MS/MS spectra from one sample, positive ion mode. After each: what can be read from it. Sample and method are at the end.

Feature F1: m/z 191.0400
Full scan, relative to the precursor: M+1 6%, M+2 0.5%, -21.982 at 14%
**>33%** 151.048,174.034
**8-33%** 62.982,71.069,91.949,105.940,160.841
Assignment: Not annotated. Observed at 12.0 min. CE 53.

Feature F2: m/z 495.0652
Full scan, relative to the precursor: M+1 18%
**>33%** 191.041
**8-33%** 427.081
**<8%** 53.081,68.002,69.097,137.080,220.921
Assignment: Not annotated. Observed at 12.0 min. CE 53.

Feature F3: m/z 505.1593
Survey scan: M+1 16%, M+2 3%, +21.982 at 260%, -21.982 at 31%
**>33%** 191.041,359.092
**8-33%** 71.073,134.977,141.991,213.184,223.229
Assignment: Unknown. Observed at 12.0 min. CE 53.

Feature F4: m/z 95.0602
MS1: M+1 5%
**>33%** 54.034 [C3H4N+]
**<8%** 55.042,95.061
Assignment: Ion formula C5H7N2+; adduct and structure open. Estimated probability 0.97. Observed at 12.1 min. CE 53.

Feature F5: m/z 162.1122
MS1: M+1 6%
**>33%** 60.081 [C3H10N+],103.039 [C4H7O3+],162.113 [C7H16NO3+ (precursor)]
**8-33%** 57.034 [C3H5O+],58.066 [C3H8N+],59.073,85.029 [C4H5O2+],102.092 [C5H12NO+]
**<8%** 60.952,78.888,91.953
Assignment: Ion formula C7H16NO3+; adduct and structure open. Class: Organonitrogen compounds. Estimated probability 1.00. Observed at 12.1 min. CE 53.

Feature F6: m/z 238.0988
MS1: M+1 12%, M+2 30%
**>33%** 125.016 [C7H6Cl+ chlorobenzyl]
**8-33%** 89.039 [C7H5+],115.055 [C9H7+],128.062 [C10H8+•],238.100 [C13H17ClNO+ (precursor)]
**<8%** 99.000 [C5H4Cl+],116.062,129.070 [C10H9+],163.032 [C10H8Cl+],179.062,207.058,220.089
Assignment: Ketamine, C13H16ClNO, [M+H]+, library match (level 2). SMILES CNC1(c2ccccc2Cl)CCCCC1=O. Compound class: Benzene and substituted derivatives. Observed at 12.2 min. CE 53.

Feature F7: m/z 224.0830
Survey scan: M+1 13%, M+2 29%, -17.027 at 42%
**>33%** 125.016 [C7H6Cl+]
**8-33%** 56.943,72.937,89.039 [C7H5+],115.055 [C9H7+],116.062 [C9H8+•],128.063,207.057 [C12H12ClO+]
**<8%** 67.055 [C5H7+],90.047,90.948,99.000 [C5H4Cl+],113.964,129.070 [C10H9+],131.975,153.070,159.969,179.063 [C11H12Cl+],224.083 [C12H15ClNO+ (precursor)]
Assignment: Ion formula C12H15ClNO+; adduct and structure open. Class: Benzene and substituted derivatives. Estimated probability 1.00. Observed at 12.3 min. CE 53.

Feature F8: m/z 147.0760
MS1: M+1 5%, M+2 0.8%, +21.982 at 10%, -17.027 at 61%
**>33%** 60.045 [C2H6NO+],84.045 [C4H6NO+]
**8-33%** 56.050 [C3H6N+],64.928,88.039 [C3H6NO2+],106.050 [C3H8NO3+],123.965,130.050 [C5H8NO3+]
Assignment: Ion formula C5H11N2O3+; adduct and structure open. Class: Carboxylic acids and derivatives. Estimated probability 1.00. Observed at 12.3 min. CE 53.

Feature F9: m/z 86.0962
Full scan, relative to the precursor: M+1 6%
**>33%** 56.050 [C3H6N+],71.073,86.097 [C5H12N+ (precursor)]
**8-33%** 57.058,58.066 [C3H8N+],69.070 [C5H9+],70.065 [C4H8N+]
**<8%** 69.912
Assignment: Ion formula C5H12N+; adduct and structure open. Class: Organonitrogen compounds. Estimated probability 1.00. Observed at 12.4 min. CE 53.

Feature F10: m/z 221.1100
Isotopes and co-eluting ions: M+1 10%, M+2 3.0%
**>33%** 221.111 [C12H17N2S+ (precursor)]
**8-33%** 56.050,71.990 [C2H2NS+],74.060,90.037 [C3H8NS+],105.070 [C8H9+],164.053 [C9H10NS+]
**<8%** 62.006 [CH4NS+],73.011 [C3H5S+],79.054,103.055 [C8H7+],106.066 [C7H8N+],120.081 [C8H10N+],121.089 [C8H11N+•],147.092 [C9H11N2+],178.881
Assignment: Level 3: C12H16N2S | [M+H]+ | Xylazine or isomer | Cc1cccc(C)c1NC1=NCCCS1. Class: Benzenoids > Benzene and substituted derivatives. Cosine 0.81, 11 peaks. Observed at 12.4 min. CE 53.

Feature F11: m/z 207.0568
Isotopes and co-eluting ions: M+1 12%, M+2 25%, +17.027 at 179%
**>33%** 125.016 [C7H6Cl+]
**8-33%** 95.050 [C6H7O+],103.054 [C8H7+],116.062 [C9H8+•],120.081,128.062,179.063 [C11H12Cl+],207.058 [C12H12ClO+ (precursor)]
**<8%** 89.039 [C7H5+],115.054 [C9H7+],124.940,129.070 [C10H9+],165.011 [C9H6ClO+]
Assignment: The ion is best explained as C12H12ClO+. Observed at 12.4 min. CE 53.

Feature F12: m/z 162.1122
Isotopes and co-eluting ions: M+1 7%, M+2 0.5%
**>33%** 60.081 [C3H10N+],103.039 [C4H7O3+],162.113 [C7H16NO3+ (precursor)]
**8-33%** 57.034 [C3H5O+],58.066 [C3H8N+],59.073,85.029 [C4H5O2+],102.092 [C5H12NO+]
**<8%** 76.066
Assignment: Ion formula C7H16NO3+; adduct and structure open. Class: Organonitrogen compounds. Estimated probability 1.00. Observed at 12.5 min. CE 53.

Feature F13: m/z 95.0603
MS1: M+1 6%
**>33%** 54.034 [C3H4N+]
**<8%** 95.061 [C5H7N2+ (precursor)]
Assignment: Ion formula C5H7N2+; adduct and structure open. Estimated probability 1.00. Observed at 12.5 min. CE 53.

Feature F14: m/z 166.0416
**>33%** 120.081,125.016 [C7H6Cl+]
**8-33%** 89.039 [C7H5+],90.047,95.049,99.000 [C5H4Cl+],103.055 [C8H7+]
**<8%** 74.024,91.054 [C7H7+],93.070 [C7H9+]
Assignment: Ion formula C9H9ClN+; adduct and structure open. Class: Benzene and substituted derivatives. Estimated probability 0.99. Observed at 12.5 min. CE 53.

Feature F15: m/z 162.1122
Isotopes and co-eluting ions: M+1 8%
**>33%** 55.055 [C4H7+],56.050 [C3H6N+],74.024 [C2H4NO2+],82.065 [C5H8N+],100.076 [C5H10NO+],101.060 [C5H9O2+],123.055,123.086
**8-33%** 57.034 [C3H5O+]
Assignment: Ion formula C7H16NO3+; adduct and structure open. Estimated probability 1.00. Observed at 12.5 min. CE 53.

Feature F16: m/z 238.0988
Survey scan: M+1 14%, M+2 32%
**>33%** 125.016 [C7H6Cl+ chlorobenzyl]
**8-33%** 89.039 [C7H5+],116.062,128.062,220.089,238.100 [C13H17ClNO+ (precursor)]
**<8%** 99.000 [C5H4Cl+],115.054 [C9H7+],129.070 [C10H9+],163.031 [C10H8Cl+],179.062,207.058
Assignment: [M+H]+ of Ketamine (C13H16ClNO); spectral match. CNC1(c2ccccc2Cl)CCCCC1=O. Compound class: Benzene and substituted derivatives. Observed at 12.6 min. CE 53.

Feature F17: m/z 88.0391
**>33%** 70.065,71.013 [C3H3O2+]
**8-33%** 88.040 [C3H6NO2+ (precursor)]
**<8%** 71.049,77.056
Assignment: Ion formula C3H6NO2+; adduct and structure open. Estimated probability 1.00. Observed at 12.6 min. CE 53.

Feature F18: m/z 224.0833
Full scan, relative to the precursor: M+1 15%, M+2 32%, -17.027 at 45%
**>33%** 72.937,125.016 [C7H6Cl+]
**8-33%** 56.943,89.039 [C7H5+],90.948,99.000 [C5H4Cl+],113.964,115.055 [C9H7+],128.062 [C10H8+•],129.070 [C10H9+],131.975,159.970,207.058 [C12H12ClO+]
**<8%** 67.055 [C5H7+],116.062,153.070,154.078,163.031 [C10H8Cl+],179.063 [C11H12Cl+],224.084 [C12H15ClNO+ (precursor)]
Assignment: Ion formula C12H15ClNO+; adduct and structure open. Class: Benzene and substituted derivatives. Estimated probability 1.00. Observed at 12.6 min. CE 53.

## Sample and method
Source: Rattus norvegicus
Mass spectrometer: Thermo Q Exactive Orbitrap
Run details: treatment: vehicle (saline); material: serum; health: control (group housed); time: 3 weeks treatment; group: Control; chromatography: HILIC; SeQuant ZIC-HILIC (150 x 2.1mm,5um)
Title: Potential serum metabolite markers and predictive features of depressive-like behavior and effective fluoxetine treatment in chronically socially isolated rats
